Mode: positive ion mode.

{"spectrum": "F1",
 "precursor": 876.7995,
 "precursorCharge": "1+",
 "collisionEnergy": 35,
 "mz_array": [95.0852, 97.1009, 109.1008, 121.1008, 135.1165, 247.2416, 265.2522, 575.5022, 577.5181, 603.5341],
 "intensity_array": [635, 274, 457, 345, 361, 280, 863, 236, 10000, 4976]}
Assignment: [M+NH4]+ of TG 52:2, C55H102O6 (rule-based lipid annotation). Retention 12.9 min.
Peak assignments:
95.0852 C7H11+
109.1008 C8H13+
265.2522 C18H33O+
577.5181 C37H69O4+
603.5341 C39H71O4+

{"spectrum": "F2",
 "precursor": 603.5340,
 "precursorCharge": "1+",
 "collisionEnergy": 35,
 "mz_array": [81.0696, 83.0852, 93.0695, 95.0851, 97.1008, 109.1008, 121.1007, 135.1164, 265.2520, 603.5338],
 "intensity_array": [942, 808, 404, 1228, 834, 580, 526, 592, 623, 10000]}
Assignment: Composition C39H71O4+; not identified further. Class: Glycerolipids. Retention 12.9 min.
Peak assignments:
81.0696 C6H9+
83.0852 C6H11+
93.0695 C7H9+
95.0851 C7H11+
97.1008 C7H13+
109.1008 C8H13+
121.1007 C9H13+
135.1164 C10H15+
265.2520 C18H33O+
603.5338 precursor

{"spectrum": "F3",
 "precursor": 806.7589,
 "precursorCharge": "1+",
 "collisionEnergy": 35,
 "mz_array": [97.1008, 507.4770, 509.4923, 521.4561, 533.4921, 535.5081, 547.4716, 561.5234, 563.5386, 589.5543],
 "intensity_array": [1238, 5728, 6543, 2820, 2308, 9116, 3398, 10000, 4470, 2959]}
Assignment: Ion formula probably C51H100NO5+. Retention 12.7 min.
Peak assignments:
97.1008 C7H13+
507.4770 C33H63O3+
509.4923 C33H65O3+
521.4561 C33H61O4+
533.4921 C35H65O3+
535.5081 C35H67O3+
561.5234 C37H69O3+
563.5386 C37H71O3+
589.5543 C39H73O3+

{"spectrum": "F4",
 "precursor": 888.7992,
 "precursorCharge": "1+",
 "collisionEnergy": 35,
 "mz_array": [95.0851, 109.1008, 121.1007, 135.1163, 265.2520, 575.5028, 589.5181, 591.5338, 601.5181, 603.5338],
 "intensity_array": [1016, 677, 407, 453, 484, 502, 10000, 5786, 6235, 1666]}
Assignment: triacylglycerol; TG 53:3; C56H102O6; [M+NH4]+. Retention 12.6 min.
Peak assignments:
95.0851 C7H11+
109.1008 C8H13+
121.1007 C9H13+
135.1163 C10H15+
265.2520 C18H33O+
575.5028 C37H67O4+
589.5181 C38H69O4+
591.5338 C38H71O4+
601.5181 C39H69O4+
603.5338 C39H71O4+

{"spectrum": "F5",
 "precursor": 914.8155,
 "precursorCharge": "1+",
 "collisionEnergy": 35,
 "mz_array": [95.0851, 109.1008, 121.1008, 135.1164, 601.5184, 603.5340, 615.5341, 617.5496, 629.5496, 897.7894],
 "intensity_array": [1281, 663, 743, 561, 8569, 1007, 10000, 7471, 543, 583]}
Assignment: triacylglycerol; TG 55:4; C58H104O6; [M+NH4]+. Retention 12.7 min.
Peak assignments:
95.0851 C7H11+
109.1008 C8H13+
121.1008 C9H13+
135.1164 C10H15+
601.5184 C39H69O4+
603.5340 C39H71O4+
615.5341 C40H71O4+
617.5496 C40H73O4+
629.5496 C41H73O4+
897.7894 C58H105O6+

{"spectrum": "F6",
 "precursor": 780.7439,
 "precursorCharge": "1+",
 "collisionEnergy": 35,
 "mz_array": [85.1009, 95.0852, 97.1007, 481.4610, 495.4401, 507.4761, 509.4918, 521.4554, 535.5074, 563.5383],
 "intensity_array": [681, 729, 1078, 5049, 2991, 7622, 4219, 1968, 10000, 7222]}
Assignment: C49H98NO5+; most likely C49H94O5 as [M+NH4]+. No structure assigned. Class: Glycerolipids. Retention 12.7 min.
Peak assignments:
85.1009 C6H13+
95.0852 C7H11+
97.1007 C7H13+
481.4610 C31H61O3+
495.4401 C31H59O4+
507.4761 C33H63O3+
509.4918 C33H65O3+
535.5074 C35H67O3+
563.5383 C37H71O3+

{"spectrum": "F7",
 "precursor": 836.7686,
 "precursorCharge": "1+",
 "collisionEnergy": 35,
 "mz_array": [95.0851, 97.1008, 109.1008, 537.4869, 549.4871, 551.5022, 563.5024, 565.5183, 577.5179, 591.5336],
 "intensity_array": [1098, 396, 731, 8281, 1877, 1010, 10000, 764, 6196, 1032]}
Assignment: triacylglycerol; TG 49:1; C52H98O6; [M+NH4]+. Retention 12.6 min.
Peak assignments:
95.0851 C7H11+
109.1008 C8H13+
537.4869 C34H65O4+
549.4871 C35H65O4+
551.5022 C35H67O4+
563.5024 C36H67O4+
565.5183 C36H69O4+
577.5179 C37H69O4+
591.5336 C38H71O4+

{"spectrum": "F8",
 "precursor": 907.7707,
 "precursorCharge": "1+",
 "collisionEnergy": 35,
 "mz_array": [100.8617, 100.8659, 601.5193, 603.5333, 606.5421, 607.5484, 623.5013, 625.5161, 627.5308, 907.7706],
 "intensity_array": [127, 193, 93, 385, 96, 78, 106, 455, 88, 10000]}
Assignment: Ion formula probably C57H104NaO6+. Retention 13.0 min.
Peak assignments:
601.5193 C39H69O4+
603.5333 C39H71O4+
623.5013 C39H68NaO4+
907.7706 precursor

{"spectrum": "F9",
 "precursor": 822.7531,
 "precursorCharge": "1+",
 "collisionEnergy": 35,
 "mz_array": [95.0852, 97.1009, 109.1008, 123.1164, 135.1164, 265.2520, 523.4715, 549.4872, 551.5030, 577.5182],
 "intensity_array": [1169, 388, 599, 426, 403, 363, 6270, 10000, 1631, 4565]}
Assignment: triacylglycerol; TG 48:1; C51H96O6; [M+NH4]+. Retention 12.4 min.
Peak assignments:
95.0852 C7H11+
109.1008 C8H13+
123.1164 C9H15+
135.1164 C10H15+
523.4715 C33H63O4+
549.4872 C35H65O4+
551.5030 C35H67O4+
577.5182 C37H69O4+

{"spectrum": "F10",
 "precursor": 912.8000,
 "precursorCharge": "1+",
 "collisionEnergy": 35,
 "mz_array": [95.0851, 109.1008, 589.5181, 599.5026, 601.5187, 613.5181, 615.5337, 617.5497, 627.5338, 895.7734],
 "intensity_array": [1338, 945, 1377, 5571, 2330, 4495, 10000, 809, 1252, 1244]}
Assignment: [M+NH4]+ of TG 55:5, C58H102O6 (rule-based lipid annotation). Retention 12.3 min.
Peak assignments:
95.0851 C7H11+
109.1008 C8H13+
589.5181 C38H69O4+
599.5026 C39H67O4+
601.5187 C39H69O4+
613.5181 C40H69O4+
615.5337 C40H71O4+
617.5497 C40H73O4+
627.5338 C41H71O4+
895.7734 C58H103O6+

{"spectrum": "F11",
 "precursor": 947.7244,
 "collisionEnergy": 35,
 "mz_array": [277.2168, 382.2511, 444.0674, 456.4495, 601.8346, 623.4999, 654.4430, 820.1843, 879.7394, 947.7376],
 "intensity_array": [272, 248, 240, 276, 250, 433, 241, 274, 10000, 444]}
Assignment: Not annotated. Retention 12.5 min.

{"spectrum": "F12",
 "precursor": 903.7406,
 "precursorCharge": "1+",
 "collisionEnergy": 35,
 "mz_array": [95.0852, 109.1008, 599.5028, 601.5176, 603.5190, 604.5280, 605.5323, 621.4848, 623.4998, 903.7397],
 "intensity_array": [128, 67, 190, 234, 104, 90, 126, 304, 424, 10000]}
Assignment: C57H100NaO6+; most likely C57H100O6 as [M+Na]+. No structure assigned. Class: Glycerolipids. Retention 12.1 min.
Peak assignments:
95.0852 C7H11+
109.1008 C8H13+
599.5028 C39H67O4+
601.5176 C39H69O4+
903.7397 precursor

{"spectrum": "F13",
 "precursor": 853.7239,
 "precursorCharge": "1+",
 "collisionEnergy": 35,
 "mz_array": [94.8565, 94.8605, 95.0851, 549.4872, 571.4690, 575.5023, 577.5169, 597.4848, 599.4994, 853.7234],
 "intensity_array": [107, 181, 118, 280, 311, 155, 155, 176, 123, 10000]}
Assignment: C53H98NaO6+; most likely C53H98O6 as [M+Na]+. No structure assigned. Retention 12.4 min.
Peak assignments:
95.0851 C7H11+
549.4872 C35H65O4+
575.5023 C37H67O4+
597.4848 C37H66NaO4+
853.7234 precursor

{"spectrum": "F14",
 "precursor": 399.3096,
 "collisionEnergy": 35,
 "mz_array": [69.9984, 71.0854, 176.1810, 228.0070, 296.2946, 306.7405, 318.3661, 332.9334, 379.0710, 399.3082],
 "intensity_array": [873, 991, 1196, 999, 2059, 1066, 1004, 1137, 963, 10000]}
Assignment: Not annotated. Retention 12.8 min.

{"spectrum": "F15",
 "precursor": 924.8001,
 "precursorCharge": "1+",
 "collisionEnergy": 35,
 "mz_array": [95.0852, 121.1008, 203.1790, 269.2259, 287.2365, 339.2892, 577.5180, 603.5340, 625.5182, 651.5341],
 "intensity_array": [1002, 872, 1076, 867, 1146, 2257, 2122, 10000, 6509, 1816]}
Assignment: Level 3: TG 56:6 | C59H102O6 | [M+NH4]+. Retention 12.3 min.
Peak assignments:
95.0852 C7H11+
121.1008 C9H13+
203.1790 C15H23+
269.2259 C20H29+
287.2365 C20H31O+
339.2892 C21H39O3+
577.5180 C37H69O4+
603.5340 C39H71O4+
625.5182 C41H69O4+
651.5341 C43H71O4+

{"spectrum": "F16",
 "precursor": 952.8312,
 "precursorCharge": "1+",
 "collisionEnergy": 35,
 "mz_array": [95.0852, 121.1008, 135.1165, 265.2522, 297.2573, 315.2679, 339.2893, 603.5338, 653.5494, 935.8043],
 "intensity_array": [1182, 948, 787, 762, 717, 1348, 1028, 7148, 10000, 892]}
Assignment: triacylglycerol; TG 58:6; C61H106O6; [M+NH4]+. Retention 12.7 min.
Peak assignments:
95.0852 C7H11+
121.1008 C9H13+
135.1165 C10H15+
265.2522 C18H33O+
297.2573 C22H33+
315.2679 C22H35O+
339.2893 C21H39O3+
603.5338 C39H71O4+
653.5494 C43H73O4+
935.8043 C61H107O6+

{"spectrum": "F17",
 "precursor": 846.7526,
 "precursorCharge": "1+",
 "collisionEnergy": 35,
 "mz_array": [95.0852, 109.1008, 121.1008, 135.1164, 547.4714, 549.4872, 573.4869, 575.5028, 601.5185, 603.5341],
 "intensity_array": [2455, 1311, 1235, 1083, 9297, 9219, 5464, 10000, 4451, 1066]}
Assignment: Lipid: TG 50:3 (C53H96O6, [M+NH4]+). Retention 12.0 min.
Peak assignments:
95.0852 C7H11+
109.1008 C8H13+
121.1008 C9H13+
135.1164 C10H15+
547.4714 C35H63O4+
549.4872 C35H65O4+
573.4869 C37H65O4+
575.5028 C37H67O4+
601.5185 C39H69O4+
603.5341 C39H71O4+

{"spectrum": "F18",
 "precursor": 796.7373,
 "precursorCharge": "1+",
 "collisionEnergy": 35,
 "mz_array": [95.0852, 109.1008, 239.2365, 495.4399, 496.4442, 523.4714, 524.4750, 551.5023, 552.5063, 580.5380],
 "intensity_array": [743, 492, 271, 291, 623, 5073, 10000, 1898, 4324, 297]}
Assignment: Level 3: TG 46:0 | C49H94O6 | [M+NH4]+. Retention 12.4 min.
Peak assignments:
95.0852 C7H11+
109.1008 C8H13+
523.4714 C33H63O4+
551.5023 C35H67O4+

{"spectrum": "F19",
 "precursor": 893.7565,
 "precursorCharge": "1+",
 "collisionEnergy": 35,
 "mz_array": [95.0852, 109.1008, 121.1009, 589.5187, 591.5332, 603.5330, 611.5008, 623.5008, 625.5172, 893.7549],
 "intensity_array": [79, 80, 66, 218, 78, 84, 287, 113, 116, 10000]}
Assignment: C56H102NaO6+; most likely C56H102O6 as [M+Na]+. No structure assigned. Class: Glycerolipids. Retention 12.7 min.
Peak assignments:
95.0852 C7H11+
109.1008 C8H13+
121.1009 C9H13+
589.5187 C38H69O4+
591.5332 C38H71O4+
603.5330 C39H71O4+
623.5008 C39H68NaO4+
893.7549 precursor

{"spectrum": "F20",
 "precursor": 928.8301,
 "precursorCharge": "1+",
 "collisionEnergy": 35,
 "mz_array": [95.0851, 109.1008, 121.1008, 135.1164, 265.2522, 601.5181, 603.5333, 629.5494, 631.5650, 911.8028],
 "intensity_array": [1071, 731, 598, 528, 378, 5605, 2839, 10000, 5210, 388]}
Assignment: [M+NH4]+ of TG 56:4, C59H106O6 (rule-based lipid annotation). Retention 12.9 min.
Peak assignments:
95.0851 C7H11+
109.1008 C8H13+
121.1008 C9H13+
135.1164 C10H15+
601.5181 C39H69O4+
603.5333 C39H71O4+
629.5494 C41H73O4+
631.5650 C41H75O4+

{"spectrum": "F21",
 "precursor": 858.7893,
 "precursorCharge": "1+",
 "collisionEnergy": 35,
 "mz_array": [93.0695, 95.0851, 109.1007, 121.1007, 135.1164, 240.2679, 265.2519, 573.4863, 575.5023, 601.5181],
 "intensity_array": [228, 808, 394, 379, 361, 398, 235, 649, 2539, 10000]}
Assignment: C55H104NO5+; most likely C55H100O5 as [M+NH4]+. No structure assigned. Class: Glycerolipids. Retention 13.1 min.
Peak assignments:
95.0851 C7H11+
573.4863 C37H65O4+
575.5023 C37H67O4+
601.5181 C39H69O4+

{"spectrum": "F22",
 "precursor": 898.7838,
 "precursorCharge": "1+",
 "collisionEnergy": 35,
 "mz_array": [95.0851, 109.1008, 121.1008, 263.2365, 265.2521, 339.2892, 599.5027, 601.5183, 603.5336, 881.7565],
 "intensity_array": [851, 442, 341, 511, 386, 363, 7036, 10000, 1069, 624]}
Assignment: Lipid: TG 54:5 (C57H100O6, [M+NH4]+). Retention 12.1 min.
Peak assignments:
95.0851 C7H11+
109.1008 C8H13+
263.2365 C18H31O+
599.5027 C39H67O4+
601.5183 C39H69O4+
603.5336 C39H71O4+
881.7565 C57H101O6+

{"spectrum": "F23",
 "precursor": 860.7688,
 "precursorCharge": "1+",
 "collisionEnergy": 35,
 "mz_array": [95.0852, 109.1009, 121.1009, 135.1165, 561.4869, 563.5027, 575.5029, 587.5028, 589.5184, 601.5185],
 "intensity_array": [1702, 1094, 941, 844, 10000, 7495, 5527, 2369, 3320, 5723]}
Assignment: [M+NH4]+ of TG 51:3, C54H98O6 (rule-based lipid annotation). Only the total of carbons and double bonds is known. Retention 12.2 min.
Peak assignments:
95.0852 C7H11+
109.1009 C8H13+
121.1009 C9H13+
135.1165 C10H15+
561.4869 C36H65O4+
563.5027 C36H67O4+
575.5029 C37H67O4+
587.5028 C38H67O4+
589.5184 C38H69O4+
601.5185 C39H69O4+

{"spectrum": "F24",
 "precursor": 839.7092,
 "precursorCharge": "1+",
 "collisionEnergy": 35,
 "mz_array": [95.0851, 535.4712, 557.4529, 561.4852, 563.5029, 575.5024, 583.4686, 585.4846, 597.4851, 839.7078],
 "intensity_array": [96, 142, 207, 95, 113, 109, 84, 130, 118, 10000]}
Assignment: C52H96NaO6+; most likely C52H96O6 as [M+Na]+. No structure assigned. Retention 12.2 min.
Peak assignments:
95.0851 C7H11+
535.4712 C34H63O4+
563.5029 C36H67O4+
575.5024 C37H67O4+
583.4686 C36H64NaO4+
597.4851 C37H66NaO4+
839.7078 precursor

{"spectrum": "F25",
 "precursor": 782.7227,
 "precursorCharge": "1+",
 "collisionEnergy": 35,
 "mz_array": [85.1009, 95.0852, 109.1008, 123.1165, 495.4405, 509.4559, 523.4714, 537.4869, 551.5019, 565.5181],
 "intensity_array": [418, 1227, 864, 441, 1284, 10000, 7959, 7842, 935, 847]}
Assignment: Level 3: TG 45:0 | C48H92O6 | [M+NH4]+. Retention 12.2 min.
Peak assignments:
85.1009 C6H13+
95.0852 C7H11+
109.1008 C8H13+
123.1165 C9H15+
495.4405 C31H59O4+
509.4559 C32H61O4+
523.4714 C33H63O4+
537.4869 C34H65O4+
551.5019 C35H67O4+
565.5181 C36H69O4+

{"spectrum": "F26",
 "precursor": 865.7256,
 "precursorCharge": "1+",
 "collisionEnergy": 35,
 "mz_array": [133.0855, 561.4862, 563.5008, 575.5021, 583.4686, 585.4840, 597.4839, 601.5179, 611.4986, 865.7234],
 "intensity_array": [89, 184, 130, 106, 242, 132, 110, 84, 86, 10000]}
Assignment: C54H98NaO6+; most likely C54H98O6 as [M+Na]+. No structure assigned. Retention 12.2 min.
Peak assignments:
561.4862 C36H65O4+
575.5021 C37H67O4+
601.5179 C39H69O4+
611.4986 C38H68NaO4+
865.7234 precursor

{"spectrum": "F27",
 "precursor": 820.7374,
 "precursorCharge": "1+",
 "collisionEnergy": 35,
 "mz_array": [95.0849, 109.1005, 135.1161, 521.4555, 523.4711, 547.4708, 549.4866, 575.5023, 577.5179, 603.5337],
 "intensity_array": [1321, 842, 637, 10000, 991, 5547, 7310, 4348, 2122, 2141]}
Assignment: triacylglycerol; TG 48:2; C51H94O6; [M+NH4]+. Retention 11.9 min.
Peak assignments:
95.0849 C7H11+
109.1005 C8H13+
135.1161 C10H15+
521.4555 C33H61O4+
523.4711 C33H63O4+
547.4708 C35H63O4+
549.4866 C35H65O4+
575.5023 C37H67O4+
577.5179 C37H69O4+
603.5337 C39H71O4+

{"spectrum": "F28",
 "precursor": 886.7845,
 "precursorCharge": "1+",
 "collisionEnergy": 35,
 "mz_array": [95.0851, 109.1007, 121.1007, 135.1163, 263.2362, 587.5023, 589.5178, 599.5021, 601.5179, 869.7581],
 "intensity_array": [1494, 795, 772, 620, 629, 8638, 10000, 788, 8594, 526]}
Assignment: [M+NH4]+ of TG 53:4, C56H100O6 (rule-based lipid annotation). Retention 12.2 min.
Peak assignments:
95.0851 C7H11+
109.1007 C8H13+
121.1007 C9H13+
135.1163 C10H15+
263.2362 C18H31O+
587.5023 C38H67O4+
589.5178 C38H69O4+
599.5021 C39H67O4+
601.5179 C39H69O4+
869.7581 C56H101O6+

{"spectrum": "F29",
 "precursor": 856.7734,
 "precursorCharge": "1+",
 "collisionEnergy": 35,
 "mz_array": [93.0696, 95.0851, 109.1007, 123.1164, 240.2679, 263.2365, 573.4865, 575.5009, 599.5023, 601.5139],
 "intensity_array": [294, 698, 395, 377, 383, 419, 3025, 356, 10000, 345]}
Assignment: C55H102NO5+; most likely C55H98O5 as [M+NH4]+. No structure assigned. Class: Glycerolipids. Retention 12.6 min.
Peak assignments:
95.0851 C7H11+
263.2365 C18H31O+
573.4865 C37H65O4+
599.5023 C39H67O4+

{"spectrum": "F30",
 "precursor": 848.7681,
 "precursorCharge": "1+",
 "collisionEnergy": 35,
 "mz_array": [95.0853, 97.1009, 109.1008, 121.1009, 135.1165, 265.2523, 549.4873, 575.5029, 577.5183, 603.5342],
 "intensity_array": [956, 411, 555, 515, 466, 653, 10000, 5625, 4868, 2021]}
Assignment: Lipid: TG 50:2 (C53H98O6, [M+NH4]+). Retention 12.4 min.
Peak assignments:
95.0853 C7H11+
97.1009 C7H13+
109.1008 C8H13+
121.1009 C9H13+
135.1165 C10H15+
265.2523 C18H33O+
549.4873 C35H65O4+
575.5029 C37H67O4+
577.5183 C37H69O4+
603.5342 C39H71O4+

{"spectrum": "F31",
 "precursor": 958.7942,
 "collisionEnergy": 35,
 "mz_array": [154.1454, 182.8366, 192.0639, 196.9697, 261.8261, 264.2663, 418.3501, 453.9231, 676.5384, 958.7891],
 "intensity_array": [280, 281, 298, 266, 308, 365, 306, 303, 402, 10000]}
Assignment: Not annotated. Retention 12.6 min.

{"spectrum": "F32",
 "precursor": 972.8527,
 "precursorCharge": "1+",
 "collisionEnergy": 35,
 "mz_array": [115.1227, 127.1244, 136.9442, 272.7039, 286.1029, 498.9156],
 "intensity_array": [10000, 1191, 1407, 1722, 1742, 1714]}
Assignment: Unknown. Retention 12.9 min.

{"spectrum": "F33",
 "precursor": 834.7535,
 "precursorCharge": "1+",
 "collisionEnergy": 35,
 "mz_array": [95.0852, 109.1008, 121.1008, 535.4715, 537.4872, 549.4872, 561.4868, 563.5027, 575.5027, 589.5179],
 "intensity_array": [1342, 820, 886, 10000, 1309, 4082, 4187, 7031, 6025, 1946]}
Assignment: Lipid: TG 49:2 (C52H96O6, [M+NH4]+). Retention 12.2 min.
Peak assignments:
95.0852 C7H11+
109.1008 C8H13+
121.1008 C9H13+
535.4715 C34H63O4+
537.4872 C34H65O4+
549.4872 C35H65O4+
561.4868 C36H65O4+
563.5027 C36H67O4+
575.5027 C37H67O4+
589.5179 C38H69O4+

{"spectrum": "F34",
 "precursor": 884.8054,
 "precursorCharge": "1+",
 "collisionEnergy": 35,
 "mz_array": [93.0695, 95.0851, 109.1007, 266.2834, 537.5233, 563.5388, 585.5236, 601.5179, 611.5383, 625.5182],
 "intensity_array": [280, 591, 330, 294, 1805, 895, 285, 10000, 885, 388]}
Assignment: C57H106NO5+; most likely C57H102O5 as [M+NH4]+. No structure assigned. Class: Glycerolipids. Retention 13.0 min.
Peak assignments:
95.0851 C7H11+
537.5233 C35H69O3+
563.5388 C37H71O3+
601.5179 C39H69O4+
611.5383 C41H71O3+

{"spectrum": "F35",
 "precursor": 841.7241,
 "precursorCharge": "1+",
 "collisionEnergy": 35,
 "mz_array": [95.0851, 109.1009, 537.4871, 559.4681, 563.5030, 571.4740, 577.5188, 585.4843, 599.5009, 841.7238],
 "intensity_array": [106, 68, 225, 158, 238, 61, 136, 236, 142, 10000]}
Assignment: C52H98NaO6+; most likely C52H98O6 as [M+Na]+. No structure assigned. Class: Glycerolipids. Retention 12.7 min.
Peak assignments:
95.0851 C7H11+
109.1009 C8H13+
537.4871 C34H65O4+
559.4681 C34H64NaO4+
563.5030 C36H67O4+
577.5188 C37H69O4+
585.4843 C36H66NaO4+
599.5009 C37H68NaO4+
841.7238 precursor

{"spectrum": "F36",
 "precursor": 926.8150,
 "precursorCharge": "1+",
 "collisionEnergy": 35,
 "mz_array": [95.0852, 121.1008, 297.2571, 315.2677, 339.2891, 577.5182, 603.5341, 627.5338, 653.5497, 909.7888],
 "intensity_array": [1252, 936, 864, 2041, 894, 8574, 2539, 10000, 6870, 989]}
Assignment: triacylglycerol; TG 56:5; C59H104O6; [M+NH4]+. Retention 12.6 min.
Peak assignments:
95.0852 C7H11+
121.1008 C9H13+
297.2571 C22H33+
315.2677 C22H35O+
339.2891 C21H39O3+
577.5182 C37H69O4+
603.5341 C39H71O4+
627.5338 C41H71O4+
653.5497 C43H73O4+
909.7888 C59H105O6+

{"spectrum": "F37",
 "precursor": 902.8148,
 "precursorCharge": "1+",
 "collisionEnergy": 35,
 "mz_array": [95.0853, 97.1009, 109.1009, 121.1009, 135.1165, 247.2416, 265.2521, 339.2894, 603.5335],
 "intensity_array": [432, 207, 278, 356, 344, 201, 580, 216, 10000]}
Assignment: triacylglycerol; TG 54:3; C57H104O6; [M+NH4]+. Sum composition; the individual chains are not resolved. Retention 12.9 min.
Peak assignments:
95.0853 C7H11+
265.2521 C18H33O+
603.5335 C39H71O4+

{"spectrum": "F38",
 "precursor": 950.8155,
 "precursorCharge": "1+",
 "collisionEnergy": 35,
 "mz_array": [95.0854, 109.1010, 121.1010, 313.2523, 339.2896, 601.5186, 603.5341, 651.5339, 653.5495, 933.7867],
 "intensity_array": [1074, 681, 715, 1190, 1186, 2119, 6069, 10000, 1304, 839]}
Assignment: triacylglycerol; TG 58:7; C61H104O6; [M+NH4]+. Retention 12.3 min.
Peak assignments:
95.0854 C7H11+
109.1010 C8H13+
121.1010 C9H13+
313.2523 C22H33O+
339.2896 C21H39O3+
601.5186 C39H69O4+
603.5341 C39H71O4+
651.5339 C43H71O4+
653.5495 C43H73O4+
933.7867 C61H105O6+

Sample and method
Sample origin: Homo sapiens
Acquired on: Obitrap ID-X Tribrid
Study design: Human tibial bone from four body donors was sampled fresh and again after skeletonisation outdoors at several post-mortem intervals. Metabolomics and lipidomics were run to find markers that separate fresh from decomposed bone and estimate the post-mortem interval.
Clinical group: deceased body donor
Time: 2-10 days (fresh, pre-placement)
Method: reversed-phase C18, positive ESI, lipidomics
Decomposition stage: Fresh
Material: tibial bone
Study: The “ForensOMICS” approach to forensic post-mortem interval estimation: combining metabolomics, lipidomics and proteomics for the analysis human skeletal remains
